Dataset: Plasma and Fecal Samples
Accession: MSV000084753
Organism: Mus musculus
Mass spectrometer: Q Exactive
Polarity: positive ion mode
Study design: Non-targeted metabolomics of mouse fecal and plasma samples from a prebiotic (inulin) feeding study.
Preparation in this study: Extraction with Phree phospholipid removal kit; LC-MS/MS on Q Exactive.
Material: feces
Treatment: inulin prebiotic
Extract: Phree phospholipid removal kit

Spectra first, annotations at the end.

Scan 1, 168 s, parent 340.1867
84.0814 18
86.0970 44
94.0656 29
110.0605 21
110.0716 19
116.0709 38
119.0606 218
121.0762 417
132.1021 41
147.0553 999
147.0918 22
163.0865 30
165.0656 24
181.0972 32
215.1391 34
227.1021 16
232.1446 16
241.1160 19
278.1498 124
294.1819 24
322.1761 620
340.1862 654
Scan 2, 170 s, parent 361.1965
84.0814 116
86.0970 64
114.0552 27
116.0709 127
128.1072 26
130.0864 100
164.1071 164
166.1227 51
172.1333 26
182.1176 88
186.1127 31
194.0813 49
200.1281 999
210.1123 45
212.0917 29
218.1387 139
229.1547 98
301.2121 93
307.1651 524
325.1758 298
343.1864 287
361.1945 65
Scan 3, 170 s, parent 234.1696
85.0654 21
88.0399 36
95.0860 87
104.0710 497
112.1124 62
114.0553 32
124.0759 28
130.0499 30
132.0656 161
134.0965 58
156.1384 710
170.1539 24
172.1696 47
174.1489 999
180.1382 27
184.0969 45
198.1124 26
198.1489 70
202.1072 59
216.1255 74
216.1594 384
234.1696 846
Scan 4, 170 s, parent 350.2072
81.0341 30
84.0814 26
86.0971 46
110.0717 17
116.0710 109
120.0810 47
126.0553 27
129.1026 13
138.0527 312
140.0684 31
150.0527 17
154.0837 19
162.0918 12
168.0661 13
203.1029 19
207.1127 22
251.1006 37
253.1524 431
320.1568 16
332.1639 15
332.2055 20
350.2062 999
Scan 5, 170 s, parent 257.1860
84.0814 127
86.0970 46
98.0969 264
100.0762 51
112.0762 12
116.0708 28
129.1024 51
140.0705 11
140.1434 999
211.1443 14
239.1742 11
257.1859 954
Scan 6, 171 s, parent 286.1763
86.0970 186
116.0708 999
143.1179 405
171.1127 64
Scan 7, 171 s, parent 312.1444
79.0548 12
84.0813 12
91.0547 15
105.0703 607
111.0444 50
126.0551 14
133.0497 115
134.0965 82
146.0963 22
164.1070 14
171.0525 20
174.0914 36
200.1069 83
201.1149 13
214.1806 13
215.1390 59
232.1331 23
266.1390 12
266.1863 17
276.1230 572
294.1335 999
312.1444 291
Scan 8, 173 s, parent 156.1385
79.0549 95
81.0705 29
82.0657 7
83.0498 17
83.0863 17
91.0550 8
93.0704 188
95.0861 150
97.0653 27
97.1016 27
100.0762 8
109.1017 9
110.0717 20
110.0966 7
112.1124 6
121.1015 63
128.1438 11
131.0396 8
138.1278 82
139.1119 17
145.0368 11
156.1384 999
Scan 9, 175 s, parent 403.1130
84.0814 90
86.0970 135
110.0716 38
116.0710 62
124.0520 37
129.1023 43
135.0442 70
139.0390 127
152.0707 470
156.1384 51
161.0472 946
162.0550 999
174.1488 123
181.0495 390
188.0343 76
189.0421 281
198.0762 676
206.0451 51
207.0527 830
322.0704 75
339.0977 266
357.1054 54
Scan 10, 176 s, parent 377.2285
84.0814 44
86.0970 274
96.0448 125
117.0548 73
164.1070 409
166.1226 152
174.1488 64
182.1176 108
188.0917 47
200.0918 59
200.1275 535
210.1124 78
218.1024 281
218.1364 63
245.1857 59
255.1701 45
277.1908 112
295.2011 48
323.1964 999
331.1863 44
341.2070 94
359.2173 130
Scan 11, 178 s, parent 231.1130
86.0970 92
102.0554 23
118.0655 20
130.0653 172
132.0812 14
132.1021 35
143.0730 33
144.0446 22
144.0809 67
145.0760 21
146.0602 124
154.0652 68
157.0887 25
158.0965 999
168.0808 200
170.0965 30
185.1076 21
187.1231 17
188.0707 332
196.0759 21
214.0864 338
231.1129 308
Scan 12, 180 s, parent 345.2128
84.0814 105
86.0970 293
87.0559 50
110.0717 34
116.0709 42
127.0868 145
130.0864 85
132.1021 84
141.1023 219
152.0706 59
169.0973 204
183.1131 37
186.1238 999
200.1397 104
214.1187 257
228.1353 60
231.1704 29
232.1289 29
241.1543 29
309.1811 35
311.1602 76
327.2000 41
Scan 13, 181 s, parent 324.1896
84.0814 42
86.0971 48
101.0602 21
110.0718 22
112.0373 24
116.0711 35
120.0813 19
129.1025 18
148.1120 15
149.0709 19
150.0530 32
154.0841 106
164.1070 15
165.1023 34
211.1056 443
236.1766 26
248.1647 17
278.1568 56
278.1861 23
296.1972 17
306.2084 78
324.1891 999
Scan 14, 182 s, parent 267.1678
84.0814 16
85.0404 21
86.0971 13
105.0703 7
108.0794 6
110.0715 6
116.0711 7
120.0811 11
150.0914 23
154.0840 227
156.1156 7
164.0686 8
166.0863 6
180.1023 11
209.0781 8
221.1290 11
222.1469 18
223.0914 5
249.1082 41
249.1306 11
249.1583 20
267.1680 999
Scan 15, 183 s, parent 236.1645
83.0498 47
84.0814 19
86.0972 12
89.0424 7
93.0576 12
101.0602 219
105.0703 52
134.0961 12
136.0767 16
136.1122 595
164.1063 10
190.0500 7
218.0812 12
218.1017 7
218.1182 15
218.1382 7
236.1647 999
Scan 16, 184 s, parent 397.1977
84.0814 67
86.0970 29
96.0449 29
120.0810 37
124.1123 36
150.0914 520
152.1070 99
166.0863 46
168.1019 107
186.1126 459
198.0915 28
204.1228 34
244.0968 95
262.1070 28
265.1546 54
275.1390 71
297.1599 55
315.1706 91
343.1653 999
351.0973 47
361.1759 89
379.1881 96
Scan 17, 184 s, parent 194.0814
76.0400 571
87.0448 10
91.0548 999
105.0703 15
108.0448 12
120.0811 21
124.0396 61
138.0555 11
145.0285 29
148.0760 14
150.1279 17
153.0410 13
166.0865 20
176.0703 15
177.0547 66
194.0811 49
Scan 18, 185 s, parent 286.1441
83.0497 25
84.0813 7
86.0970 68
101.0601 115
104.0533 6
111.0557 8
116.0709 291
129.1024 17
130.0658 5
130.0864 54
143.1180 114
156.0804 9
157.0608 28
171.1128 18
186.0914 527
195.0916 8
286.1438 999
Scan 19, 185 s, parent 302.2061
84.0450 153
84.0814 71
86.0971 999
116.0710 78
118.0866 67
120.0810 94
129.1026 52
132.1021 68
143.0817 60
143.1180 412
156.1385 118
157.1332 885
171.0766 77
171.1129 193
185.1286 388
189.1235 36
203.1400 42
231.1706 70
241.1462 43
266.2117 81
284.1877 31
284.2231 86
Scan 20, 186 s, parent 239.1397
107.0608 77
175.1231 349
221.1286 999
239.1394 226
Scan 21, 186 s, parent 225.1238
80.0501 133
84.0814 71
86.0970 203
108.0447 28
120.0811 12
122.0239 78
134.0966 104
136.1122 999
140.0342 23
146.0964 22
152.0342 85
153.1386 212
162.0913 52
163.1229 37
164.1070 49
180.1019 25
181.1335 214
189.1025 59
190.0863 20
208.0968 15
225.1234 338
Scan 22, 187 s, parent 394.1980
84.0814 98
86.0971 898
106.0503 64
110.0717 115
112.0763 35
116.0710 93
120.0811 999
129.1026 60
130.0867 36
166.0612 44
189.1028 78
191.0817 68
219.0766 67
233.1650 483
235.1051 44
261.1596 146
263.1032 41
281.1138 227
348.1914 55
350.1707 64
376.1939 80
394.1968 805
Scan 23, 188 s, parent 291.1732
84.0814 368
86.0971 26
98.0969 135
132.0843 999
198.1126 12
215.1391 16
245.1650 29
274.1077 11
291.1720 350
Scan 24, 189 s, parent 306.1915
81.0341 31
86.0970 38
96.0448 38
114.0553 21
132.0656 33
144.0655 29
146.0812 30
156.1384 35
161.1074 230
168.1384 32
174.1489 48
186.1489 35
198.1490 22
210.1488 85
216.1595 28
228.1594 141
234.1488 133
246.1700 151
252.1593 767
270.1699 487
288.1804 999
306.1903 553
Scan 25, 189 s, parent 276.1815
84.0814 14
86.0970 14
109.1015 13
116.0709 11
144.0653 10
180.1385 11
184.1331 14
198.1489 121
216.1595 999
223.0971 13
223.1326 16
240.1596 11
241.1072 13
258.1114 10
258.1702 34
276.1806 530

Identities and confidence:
1 (340.1867): C16H26N3O5+; most likely C16H25N3O5 as [M+H]+. No structure assigned. Likely class: Carboxylic acids and derivatives.
2 (361.1965): C16H29N2O7+; most likely C16H28N2O7 as [M+H]+. No structure assigned.
3 (234.1696): Peaks explained: 216.1594 C11H22NO3+, 174.1489 C9H20NO2+, 156.1384 C9H18NO+, 132.0656 C5H10NO3+, 104.0710 C4H10NO2+, 95.0860 C7H11+. C11H24NO4+; most likely C11H23NO4 as [M+H]+. No structure assigned. (p = 0.85)
4 (350.2072): C16H29N3NaO4+; most likely C16H29N3O4 as [M+Na]+. No structure assigned.
Possible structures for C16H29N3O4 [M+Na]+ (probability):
  Ile-Val-Pro, CCC(C)C(N)C(=O)NC(C(=O)N1CCCC1C(=O)O)C(C)C (0.08)
  Leu-Val-Pro, CC(C)CC(N)C(=O)NC(C(=O)N1CCCC1C(=O)O)C(C)C (0.03)
  not listed (0.89)
5 (257.1860): Fragments: 140.1434 C9H18N+, 98.0969 C6H12N+. C13H25N2O3+; most likely C13H24N2O3 as [M+H]+. No structure assigned. (p = 0.96)
6 (286.1763): Fragment formulas: 171.1127 C8H15N2O2+, 143.1179 C7H15N2O+, 116.0708 C5H10NO2+, 86.0970 C5H12N+. C13H24N3O4+; most likely C13H23N3O4 as [M+H]+. No structure assigned. (p = 0.98).
Possible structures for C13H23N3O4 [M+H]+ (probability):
  Gly-Leu-Pro, CC(C)CC(NC(=O)CN)C(=O)N1CCCC1C(=O)O (0.14)
  Ala-Val-Pro, CC(N)C(=O)NC(C(=O)N1CCCC1C(=O)O)C(C)C (0.09)
  Gly-Ile-Pro, CCC(C)C(NC(=O)CN)C(=O)N1CCCC1C(=O)O (0.06)
  CC(C)CC(N)C(=O)NCC(=O)N1CCCC1C(=O)O (0.06)
  Val-Ala-Pro, CC(NC(=O)C(N)C(C)C)C(=O)N1CCCC1C(=O)O (0.03)
  not listed (0.62)
7 (312.1444): C15H22NO6+; most likely C15H21NO6 as [M+H]+. No structure assigned.
8 (156.1385): Main product ions: 95.0861 C7H11+, 93.0704 C7H9+. Ion formula C9H18NO+; adduct and structure open. (p = 0.99)
9 (403.1130): Level 4: C19H18N2O8 | [M+H]+.
10 (377.2285): Ion formula probably C17H33N2O7+.
11 (231.1130): Neutral formula C13H14N2O2 ([M+H]+); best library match Tetrahydroharman-3-carboxylic acid, SMILES CC1NC(C(=O)O)Cc2c1[nH]c1ccccc21.
12 (345.2128): C15H29N4O5+; most likely C15H28N4O5 as [M+H]+. No structure assigned.
13 (324.1896): C14H27N3NaO4+; most likely C14H27N3O4 as [M+Na]+. No structure assigned.
14 (267.1678): C12H24N2NaO3+; most likely C12H24N2O3 as [M+Na]+. No structure assigned.
Possible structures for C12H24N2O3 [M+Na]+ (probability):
  Leucylleucine, CC(C)CC(N)C(=O)NC(CC(C)C)C(=O)O (0.09)
  H-Ile-Leu-OH, CCC(C)C(N)C(=O)NC(CC(C)C)C(=O)O (0.06)
  not listed (0.85)
15 (236.1645): Ion formula C14H22NO2+; adduct and structure open.
16 (397.1977): C19H29N2O7+; most likely C19H28N2O7 as [M+H]+. No structure assigned. Likely class: Carboxylic acids and derivatives.
17 (194.0814): Fragment formulas: 177.0547 C10H9O3+, 91.0548 C7H7+, 76.0400 C2H6NO2+. [M+H]+ of C10H11NO3: Phenylacetylglycine, O=C(O)CNC(=O)Cc1ccccc1. Likely class: Carboxylic acids and derivatives. (p = 0.90).
Possible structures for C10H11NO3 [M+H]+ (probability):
  Phenylacetylglycine, O=C(O)CNC(=O)Cc1ccccc1 (0.90)
  not listed (0.10)
18 (286.1441): Main product ions: 186.0914 C12H12NO+, 116.0709 C5H10NO2+, 101.0601 C5H9O2+. Ion formula C17H20NO3+; adduct and structure open. (p = 0.99)
19 (302.2061): C14H28N3O4+; most likely C14H27N3O4 as [M+H]+. No structure assigned.
Possible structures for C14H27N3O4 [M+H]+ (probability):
  Ala-Leu-Val, CC(C)CC(NC(=O)C(C)N)C(=O)NC(C(=O)O)C(C)C (0.17)
  Ala-Ile-Val, CCC(C)C(NC(=O)C(C)N)C(=O)NC(C(=O)O)C(C)C (0.09)
  Ala-Val-Leu, CC(C)CC(NC(=O)C(NC(=O)C(C)N)C(C)C)C(=O)O (0.03)
  not listed (0.71)
20 (239.1397): C12H19N2O3+; most likely C12H18N2O3 as [M+H]+. No structure assigned.
21 (225.1238): C11H17N2O3+; most likely C11H16N2O3 as [M+H]+. No structure assigned.
Possible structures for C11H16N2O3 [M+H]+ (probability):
  NCCCCCn1c(C=O)ccc1C(=O)O (in silico) (0.12)
  not listed (0.88)
22 (394.1980): Fragment formulas: 233.1650 C14H21N2O+, 120.0811 C8H10N+, 86.0971 C5H12N+. C19H28N3O6+; most likely C19H27N3O6 as [M+H]+. No structure assigned. Likely class: Carboxylic acids and derivatives. (p = 0.96).
Possible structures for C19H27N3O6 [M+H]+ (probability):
  Ile-Phe-Asp, CCC(C)C(N)C(=O)NC(Cc1ccccc1)C(=O)NC(CC(=O)O)C(=O)O (0.51)
  Leu-Phe-Asp, CC(C)CC(N)C(=O)NC(Cc1ccccc1)C(=O)NC(CC(=O)O)C(=O)O (0.09)
  not listed (0.40)
23 (291.1732): Fragments: 215.1391 C10H19N2O3+, 198.1126 C10H16NO3+, 132.0843 C6H14NS+, 98.0969 C6H12N+, 86.0971 C5H12N+, 84.0814 C5H10N+. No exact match. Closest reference: Met-Leu, CSCCC(N)C(=O)NC(CC(C)C)C(=O)O ([M+H]+ 263.1424), shifted by +28.0313 (+C2H4). 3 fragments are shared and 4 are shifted. Ion C13H27N2O3S+, neutral C13H26N2O3S. Treat the relationship as a lead only.
24 (306.1915): C14H28NO6+; most likely C14H27NO6 as [M+H]+. No structure assigned.
25 (276.1815): Assigned ions: 216.1595 C11H22NO3+, 198.1489 C11H20NO2+. C13H26NO5+; most likely C13H25NO5 as [M+H]+. No structure assigned. (p = 0.94)
